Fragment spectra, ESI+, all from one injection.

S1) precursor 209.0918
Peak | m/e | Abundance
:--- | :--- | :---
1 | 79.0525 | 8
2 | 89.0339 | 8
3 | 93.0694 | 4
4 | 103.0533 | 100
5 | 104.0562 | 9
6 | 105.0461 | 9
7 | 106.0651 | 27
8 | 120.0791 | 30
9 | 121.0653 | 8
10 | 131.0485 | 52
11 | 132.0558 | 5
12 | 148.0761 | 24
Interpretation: The ion is C10H13N2O3+. (p = 0.90). Observed at 31 s.
Peaks:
  89.0339 = C2H5N2O2+
  93.0694 = C7H9+
  103.0533 = C8H7+
  106.0651 = C7H8N+
  121.0653 = C8H9O+ (loss of C2H4N2O2)
  131.0485 = C9H7O+ (loss of CH6N2O2)
  148.0761 = C9H10NO+ (loss of CH3NO2)

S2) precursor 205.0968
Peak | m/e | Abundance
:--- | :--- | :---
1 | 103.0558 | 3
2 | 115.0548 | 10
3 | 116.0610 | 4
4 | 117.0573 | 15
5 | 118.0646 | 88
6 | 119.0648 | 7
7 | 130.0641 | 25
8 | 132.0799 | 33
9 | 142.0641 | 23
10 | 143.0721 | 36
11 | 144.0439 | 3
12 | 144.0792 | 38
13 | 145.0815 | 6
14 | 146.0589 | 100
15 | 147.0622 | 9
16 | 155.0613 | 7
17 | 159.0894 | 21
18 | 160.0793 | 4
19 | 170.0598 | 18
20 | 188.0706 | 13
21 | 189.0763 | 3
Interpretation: [M+H]+, C11H12N2O2, c1ccc2c(CC(N)C(=O)O)c[nH]c2c1, Tryptophan [level 2]. Class: Organoheterocyclic compounds > Indoles and derivatives. Observed at 56 s.
Peaks:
  115.0548 = C9H7+ (loss of C2H6N2O2)
  117.0573 = C8H7N+•
  118.0646 = C8H8N+ from *c1c[nH]c2ccccc12
  130.0641 = C9H8N+ indolylmethyl (quinolinium)
  132.0799 = C9H10N+ from *Cc1c[nH]c2ccccc12
  142.0641 = C10H8N+ (loss of CH5NO2)
  143.0721 = C10H9N+•
  146.0589 = C9H8NO+ (loss of C2H5NO)
  170.0598 = C11H8NO+ (loss of H2O + NH3)
  188.0706 = C11H10NO2+ (loss of NH3)

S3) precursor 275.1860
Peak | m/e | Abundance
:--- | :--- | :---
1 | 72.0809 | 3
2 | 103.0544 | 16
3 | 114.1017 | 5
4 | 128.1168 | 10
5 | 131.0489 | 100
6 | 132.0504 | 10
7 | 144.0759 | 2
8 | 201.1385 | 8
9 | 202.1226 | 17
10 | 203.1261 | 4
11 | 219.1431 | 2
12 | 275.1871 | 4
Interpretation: Likely formula C15H22N4O ([M+H]+, ion C15H23N4O+). (p = 0.94). Observed at 201 s.
Peaks:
  103.0544 = C8H7+
  114.1017 = C5H12N3+
  131.0489 = C9H7O+
  201.1385 = C13H17N2+ (loss of C2H6N2O)
  202.1226 = C13H16NO+ (loss of C2H7N3)
  275.1871 = precursor
Candidates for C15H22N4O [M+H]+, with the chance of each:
  CNC(=N)NCCCCNC(=O)C=Cc1ccccc1 (in silico) (22%)
  other (78%)

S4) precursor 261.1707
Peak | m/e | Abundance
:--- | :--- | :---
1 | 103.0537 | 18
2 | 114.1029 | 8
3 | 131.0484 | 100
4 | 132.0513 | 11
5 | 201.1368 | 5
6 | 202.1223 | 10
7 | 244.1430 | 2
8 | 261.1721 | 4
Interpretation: Level 3: related to the [M+H]+ ion of Coumaroyl agmatine, NC(N)=NCCCCNC(=O)C=Cc1ccc(O)cc1, with -O (-15.9949 Da). So [M+H]+ of C14H20N4O. Suggests one oxygen fewer (a deoxy form). Observed at 183 s.
Peaks:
  103.0537 = C8H7+
  114.1029 = C5H12N3+
  131.0484 = C9H7O+
  202.1223 = C13H16NO+ (loss of CH5N3)
  244.1430 = C14H18N3O+ (loss of NH3)
  261.1721 = precursor

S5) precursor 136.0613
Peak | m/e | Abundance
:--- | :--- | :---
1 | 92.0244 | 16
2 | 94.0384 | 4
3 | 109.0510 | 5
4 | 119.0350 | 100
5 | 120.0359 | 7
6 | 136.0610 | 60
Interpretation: The ion is C5H6N5+. (p = 1.00). Observed at 17 s.
Peaks:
  92.0244 = C4H2N3+ (loss of CH4N2)
  109.0510 = C4H5N4+ (loss of HCN)
  119.0350 = C5H3N4+ (loss of NH3)
  136.0610 = precursor

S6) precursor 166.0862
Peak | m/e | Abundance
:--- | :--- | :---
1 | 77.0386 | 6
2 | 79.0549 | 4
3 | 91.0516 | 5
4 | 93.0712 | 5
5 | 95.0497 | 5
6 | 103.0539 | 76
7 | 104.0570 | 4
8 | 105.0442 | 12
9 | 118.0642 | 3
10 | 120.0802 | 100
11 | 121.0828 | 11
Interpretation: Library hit: Phenylalanine; C9H11NO2; [M+H]+; NC(Cc1ccccc1)C(=O)O. Compound class: Organic acids and derivatives / Carboxylic acids and derivatives. Observed at 33 s.
Peaks:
  79.0549 = C6H7+ from *c1ccccc1
  95.0497 = C6H7O+ (loss of C3H5NO)
  103.0539 = C8H7+ (loss of CH5NO2)
  118.0642 = C8H8N+ (loss of CH4O2)
  120.0802 = C8H10N+ phenylalanine immonium

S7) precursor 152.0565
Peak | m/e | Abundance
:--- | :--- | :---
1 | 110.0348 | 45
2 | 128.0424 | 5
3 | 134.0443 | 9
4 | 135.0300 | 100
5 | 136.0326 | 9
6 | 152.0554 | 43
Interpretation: The ion is C5H6N5O+. Likely class: Imidazopyrimidines. (p = 1.00). Observed at 17 s.
Peaks:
  110.0348 = C4H4N3O+ (loss of CH2N2)
  135.0300 = C5H3N4O+ (loss of NH3)
  152.0554 = precursor

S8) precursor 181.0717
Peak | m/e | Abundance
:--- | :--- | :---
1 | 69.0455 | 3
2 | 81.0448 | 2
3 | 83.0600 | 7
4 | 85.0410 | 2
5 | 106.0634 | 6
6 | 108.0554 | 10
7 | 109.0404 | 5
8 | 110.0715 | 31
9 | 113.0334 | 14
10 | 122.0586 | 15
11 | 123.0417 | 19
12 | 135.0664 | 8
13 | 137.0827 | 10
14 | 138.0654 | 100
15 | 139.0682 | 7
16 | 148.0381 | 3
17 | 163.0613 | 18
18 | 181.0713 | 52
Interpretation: Level 2: Theobromine | C7H8N4O2 | [M+H]+ | Cn1cnc2c1c(=O)[nH]c(=O)n2C. (Imidazopyrimidines). Observed at 41 s.
Peaks:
  69.0455 = C3H5N2+
  83.0600 = C4H7N2+ (loss of C3H2N2O2)
  108.0554 = C5H6N3+ (loss of C2H3NO2)
  110.0715 = C5H8N3+ (loss of C2HNO2)
  113.0334 = C4H5N2O2+ (loss of C3H4N2)
  122.0586 = C5H6N4+•
  123.0417 = C5H5N3O+•
  135.0664 = C6H7N4+ (loss of CH2O2)
  137.0827 = C6H9N4+ (loss of CO2)
  138.0654 = C6H8N3O+ (loss of HNCO)
  163.0613 = C7H7N4O+ (loss of H2O)
  181.0713 = precursor

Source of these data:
Source given for the study: food fermentation metagenome
Mass spectrometer: maXis
Run details: food item: market spice; method: C18 RP-UHPLC, positive mode, maXis Impact; extract: ethanol; material: plant
Dataset: GFOP - Food - Plate6 chocolate tea egg
Accession: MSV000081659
